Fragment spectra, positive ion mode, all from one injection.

add_spectrum(title="S1", prec_mz=369.3538, charge="1+", peaks={147.117: (100, "C11H15+"), 161.134: (90, "C12H17+"), 109.101: (57, "C8H13+"), 369.352: (55, "precursor"), 215.181: (51, "C16H23+"), 133.101: (50, "C10H13+"), 105.069: (46, "C8H9+"), 119.086: (41, "C9H11+"), 149.131: (38, "C11H17+"), 175.149: (34, "C13H19+"), 177.054: 30, 137.138: 27, 135.117: (26, "C10H15+"), 121.100: (24, "C9H13+"), 163.150: 24, 95.086: (23, "C7H11+"), 139.112: 23, 189.164: (23, "C14H21+")})
Annotation: Best ion formula, uncertain: C27H45+. Estimated probability 0.66. tR 631 s.

add_spectrum(title="S2", prec_mz=286.1443, charge="1+", peaks={201.055: (100, "C12H9O3+ loss of C5H11N"), 135.044: (45, "C8H7O2+"), 143.049: (29, "C10H7O+"), 115.053: (25, "C9H7+"), 286.143: (21, "precursor"), 171.044: (19, "C11H7O2+"), 202.058: 18, 173.059: (13, "C11H9O2+"), 159.045: (6, "C10H7O2+"), 144.053: 4, 172.048: 4, 151.099: 4, 117.067: 4, 174.061: 4, 112.076: (3, "C6H10NO+")})
Annotation: Formula C17H19NO3, ion [M+H]+. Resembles Piperine (O=C(C=CC=Cc1ccc2c(c1)OCO2)N1CCCCC1) but not peak for peak; possibly an isomer. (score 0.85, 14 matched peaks). tR 337 s.

add_spectrum(title="S3", prec_mz=785.5921, charge="1+", peaks={357.279: (100, "C24H37O2+"), 358.283: 31, 359.286: 16, 339.271: (14, "C24H35O+"), 415.276: 9, 161.132: (8, "C12H17+"), 355.263: (8, "C24H35O2+"), 121.102: (8, "C9H13+"), 235.172: 8, 284.109: 8, 473.320: 8, 373.277: 7, 105.072: 7, 261.191: 7, 455.333: (6, "C26H47O6+"), 207.140: (6, "C13H19O2+"), 509.271: 6, 472.135: 6})
Annotation: Ion formula C48H81O8+; adduct and structure open. Estimated probability 0.96. tR 385 s.

add_spectrum(title="S4", prec_mz=391.2859, charge="1+", peaks={309.259: (100, "C23H33+ loss of CH6O4"), 145.102: (52, "C11H13+"), 355.264: (51, "C24H35O2+ loss of 2 H2O"), 310.262: 23, 337.253: (23, "C24H33O+ loss of 3 H2O"), 199.149: (21, "C15H19+"), 215.180: (20, "C16H23+"), 149.132: (19, "C11H17+"), 201.164: (16, "C15H21+"), 213.165: (15, "C16H21+"), 159.117: (14, "C12H15+"), 147.117: (13, "C11H15+"), 227.180: (13, "C17H23+"), 356.268: 12, 161.133: (10, "C12H17+"), 373.275: (9, "C24H37O3+ loss of H2O"), 133.101: (9, "C10H13+"), 319.243: (9, "C24H31+ loss of H8O4")})
Annotation: [M+H]+ of 12-Ketolithocholic acid (C24H38O4); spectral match. CC(CCC(=O)O)C1CCC2C3CCC4CC(O)CCC4(C)C3CC(=O)C12C. tR 348 s.

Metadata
Species: Homo sapiens
Mass spectrometer: maXis
Study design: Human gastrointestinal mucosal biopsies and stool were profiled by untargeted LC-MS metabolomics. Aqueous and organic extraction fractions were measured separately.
Method: organic extract, maXis
Material: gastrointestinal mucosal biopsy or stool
Dataset: Human dataset
